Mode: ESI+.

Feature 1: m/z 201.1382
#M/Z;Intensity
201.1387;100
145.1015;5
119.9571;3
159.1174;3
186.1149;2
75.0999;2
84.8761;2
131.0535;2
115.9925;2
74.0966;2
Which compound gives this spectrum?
Ion C13H17N2+, likely [M+H]+ of C13H16N2; structure open. Estimated probability 0.95. tR 465 s.
Candidates for C13H18N2O [M+H-H2O]+, with the chance of each: 5-MeO-DMT, COc1ccc2[nH]cc(CCN(C)C)c2c1, p=15%; other, p=85%
Assigned peaks: 201.1387 C13H17N2+ (precursor); 186.1149 C12H14N2+•; 159.1174 C12H15+; 145.1015 C11H13+; 74.0966 C4H12N+

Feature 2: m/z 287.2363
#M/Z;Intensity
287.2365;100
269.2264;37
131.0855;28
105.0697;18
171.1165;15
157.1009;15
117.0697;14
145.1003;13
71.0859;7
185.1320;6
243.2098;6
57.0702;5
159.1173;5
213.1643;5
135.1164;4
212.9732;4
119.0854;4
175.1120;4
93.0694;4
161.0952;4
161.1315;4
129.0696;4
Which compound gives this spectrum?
Ion formula C20H31O+; adduct and structure open. Estimated probability 1.00. tR 468 s.
Assigned peaks: 287.2365 C20H31O+ (precursor); 269.2264 C20H29+; 243.2098 C18H27+; 213.1643 C16H21+; 185.1320 C14H17+; 175.1120 C12H15O+; 171.1165 C13H15+; 161.1315 C12H17+; 161.0952 C11H13O+; 159.1173 C12H15+; 157.1009 C12H13+; 145.1003 C11H13+; 135.1164 C10H15+; 131.0855 C10H11+; 129.0696 C10H9+; 119.0854 C9H11+; 117.0697 C9H9+; 105.0697 C8H9+; 93.0694 C7H9+; 71.0859 C5H11+; 57.0702 C4H9+

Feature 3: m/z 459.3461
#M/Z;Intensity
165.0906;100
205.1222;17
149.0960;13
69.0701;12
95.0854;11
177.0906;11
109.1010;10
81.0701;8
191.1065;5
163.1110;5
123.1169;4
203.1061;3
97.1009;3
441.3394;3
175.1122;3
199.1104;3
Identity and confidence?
Ion formula C29H47O4+; adduct and structure open. Likely class: Prenol lipids. Estimated probability 1.00. tR 472 s.
Assigned peaks: 205.1222 C13H17O2+; 191.1065 C12H15O2+; 177.0906 C11H13O2+; 165.0906 C10H13O2+; 163.1110 C11H15O+; 149.0960 C10H13O+; 109.1010 C8H13+; 95.0854 C7H11+; 81.0701 C6H9+; 69.0701 C5H9+

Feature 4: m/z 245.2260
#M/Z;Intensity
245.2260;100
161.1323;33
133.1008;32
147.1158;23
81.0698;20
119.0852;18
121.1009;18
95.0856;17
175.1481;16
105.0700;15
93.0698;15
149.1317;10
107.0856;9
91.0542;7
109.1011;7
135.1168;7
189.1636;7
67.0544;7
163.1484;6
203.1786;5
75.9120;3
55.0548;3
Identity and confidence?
Ion formula C18H29+; adduct and structure open. Estimated probability 1.00. tR 472 s.
Candidates for C18H30O [M+H-H2O]+, with the chance of each: octadeca-7,9,12,15-tetraen-6-ol, CCC=CCC=CCC=CC=CC(O)CCCCC, p=36%; octadeca-3,6,10,12-tetraen-9-ol, CCC=CCC=CCC(O)C=CC=CCCCCC, p=6%; octadeca-4,6,9,12-tetraen-3-ol, CCCCCC=CCC=CCC=CC=CC(O)CC, p=4%; other, p=54%
Assigned peaks: 245.2260 C18H29+ (precursor); 203.1786 C15H23+; 189.1636 C14H21+; 175.1481 C13H19+; 163.1484 C12H19+; 161.1323 C12H17+; 149.1317 C11H17+; 147.1158 C11H15+; 135.1168 C10H15+; 133.1008 C10H13+; 121.1009 C9H13+; 119.0852 C9H11+; 109.1011 C8H13+; 107.0856 C8H11+; 105.0700 C8H9+; 95.0856 C7H11+; 93.0698 C7H9+; 91.0542 C7H7+; 81.0698 C6H9+; 67.0544 C5H7+; 55.0548 C4H7+

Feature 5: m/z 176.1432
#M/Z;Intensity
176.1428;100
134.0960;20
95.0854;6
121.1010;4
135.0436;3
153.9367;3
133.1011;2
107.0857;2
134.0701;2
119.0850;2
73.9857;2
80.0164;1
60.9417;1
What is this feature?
Ion formula C12H18N+; adduct and structure open. Estimated probability 0.99. tR 476 s.
Assigned peaks: 176.1428 C12H18N+ (precursor); 134.0960 C9H12N+; 133.1011 C10H13+; 121.1010 C9H13+; 119.0850 C9H11+; 107.0857 C8H11+; 95.0854 C7H11+

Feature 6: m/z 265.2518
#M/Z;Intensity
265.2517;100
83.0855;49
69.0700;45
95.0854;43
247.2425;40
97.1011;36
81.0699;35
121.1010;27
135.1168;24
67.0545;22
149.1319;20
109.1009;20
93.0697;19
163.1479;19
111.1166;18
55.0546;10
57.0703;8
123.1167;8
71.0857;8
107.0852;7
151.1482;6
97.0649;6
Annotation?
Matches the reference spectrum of FA 18:1: C18H34O2, ion [M+H-H2O]+. Compound class: fatty acid. tR 500 s.
Assigned peaks: 265.2517 C18H33O+ (precursor); 247.2425 C18H31+; 163.1479 C12H19+; 151.1482 C11H19+; 149.1319 C11H17+; 135.1168 C10H15+; 123.1167 C9H15+; 121.1010 C9H13+; 111.1166 C8H15+; 109.1009 C8H13+; 107.0852 C8H11+; 97.1011 C7H13+; 97.0649 C6H9O+; 95.0854 C7H11+; 93.0697 C7H9+; 83.0855 C6H11+; 81.0699 C6H9+; 71.0857 C5H11+; 69.0700 C5H9+; 67.0545 C5H7+; 57.0703 C4H9+; 55.0546 C4H7+

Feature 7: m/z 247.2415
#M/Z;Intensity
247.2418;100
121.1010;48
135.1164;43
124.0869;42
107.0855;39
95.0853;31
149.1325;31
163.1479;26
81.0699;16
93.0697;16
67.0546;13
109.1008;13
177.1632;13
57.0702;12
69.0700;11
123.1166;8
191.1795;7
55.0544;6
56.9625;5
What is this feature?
Ion formula C18H31+; adduct and structure open. Likely class: Unsaturated hydrocarbons. Estimated probability 1.00. tR 502 s.
Assigned peaks: 247.2418 C18H31+ (precursor); 191.1795 C14H23+; 177.1632 C13H21+; 163.1479 C12H19+; 149.1325 C11H17+; 135.1164 C10H15+; 123.1166 C9H15+; 121.1010 C9H13+; 109.1008 C8H13+; 107.0855 C8H11+; 95.0853 C7H11+; 93.0697 C7H9+; 81.0699 C6H9+; 69.0700 C5H9+; 67.0546 C5H7+; 57.0702 C4H9+; 55.0544 C4H7+

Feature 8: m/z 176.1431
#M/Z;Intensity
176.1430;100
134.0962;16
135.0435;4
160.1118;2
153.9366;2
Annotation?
Ion formula C12H18N+; adduct and structure open. Estimated probability 0.99. tR 502 s.
Assigned peaks: 176.1430 C12H18N+ (precursor); 160.1118 C11H14N+; 134.0962 C9H12N+

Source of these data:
Sample origin: Rattus
Mass spectrometer: Q Exactive
Preparation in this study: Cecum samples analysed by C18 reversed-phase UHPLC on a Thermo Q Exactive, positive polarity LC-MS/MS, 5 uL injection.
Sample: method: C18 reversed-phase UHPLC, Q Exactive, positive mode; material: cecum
Study: SEED - Rat Cecum
